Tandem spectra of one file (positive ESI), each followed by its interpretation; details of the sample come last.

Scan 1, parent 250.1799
250.1807: 999 = C15H24NO2+ (precursor)
165.0775: 188 = C9H11NO2+•
121.0878: 164 = C8H11N+•
147.0681: 121 = C9H9NO+•
120.0806: 95 = C8H10N+ (loss of C7H14O2)
148.1131: 74
178.0840: 51
134.0966: 50 = C9H12N+ (loss of C6H12O2)
148.0767: 49
166.0843: 25
179.0891: 20
152.0648: 19
119.0713: 18
147.1029: 16
122.0900: 15
153.1398: 15
232.1699: 15 = C15H22NO+ (loss of H2O)
135.1054: 14
-> Likely formula C15H23NO2 ([M+H]+, ion C15H24NO2+). Likely class: Pyridines and derivatives. RT = 256 s

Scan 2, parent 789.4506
472.2772: 999
298.1760: 560
280.1660: 417 = C14H22N3O3+
619.3455: 393
473.2813: 360
397.2441: 339
789.4493: 337 = C38H61N8O10+ (precursor)
185.0920: 332 = C8H13N2O3+
597.3419: 260
120.0804: 237 = C8H10N+
615.3503: 228
714.4199: 222 = C36H56N7O8+ (loss of C2H5NO2)
332.1638: 186
171.1123: 185 = C8H15N2O2+
314.1496: 184 = C17H20N3O3+
427.2338: 158
270.1797: 151 = C13H24N3O3+
620.3499: 150
318.1817: 148 = C17H24N3O3+
143.1178: 126 = C7H15N2O+
544.3134: 122
417.2490: 118
369.2474: 116
167.0822: 111 = C8H11N2O2+
299.1772: 105
587.3546: 96
445.2431: 95
484.2564: 91
281.1661: 89
369.2198: 80
468.2794: 79
502.2628: 73
415.2356: 73
450.2649: 72
245.1266: 71
252.1700: 68 = C13H22N3O2+
-> Likely formula C38H60N8O10 ([M+H]+, ion C38H61N8O10+). Likely class: Polypeptides. RT = 257 s

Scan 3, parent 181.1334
152.0941: 999 = C8H12N2O+•
151.0863: 536 = C8H11N2O+ (loss of C2H6)
109.0760: 188 = C6H9N2+ (loss of C4H8O)
123.0917: 147 = C7H11N2+ (loss of C3H6O)
181.1334: 144 = C10H17N2O+ (precursor)
153.0961: 88
125.0710: 61 = C6H9N2O+ (loss of C4H8)
124.0975: 57
-> Likely formula C10H16N2O ([M+H]+, ion C10H17N2O+). Likely class: Diazines. RT = 261 s.
Possible structures for C10H16N2O [M+H]+ (probability): 5-sec-Butyl-3-methoxy-2-methylpyrazine, CCC(C)c1cnc(C)c(OC)n1, p=0.10; CCc1ncc(C(C)CC)[nH]c1=O (in silico), p=0.03; none of these, p=0.87

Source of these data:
Source given for the study: food metagenome
Instrument: maXis
Preparation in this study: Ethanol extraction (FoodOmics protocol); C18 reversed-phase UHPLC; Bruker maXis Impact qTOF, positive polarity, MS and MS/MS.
Extract: ethanol
Material: beef
Method: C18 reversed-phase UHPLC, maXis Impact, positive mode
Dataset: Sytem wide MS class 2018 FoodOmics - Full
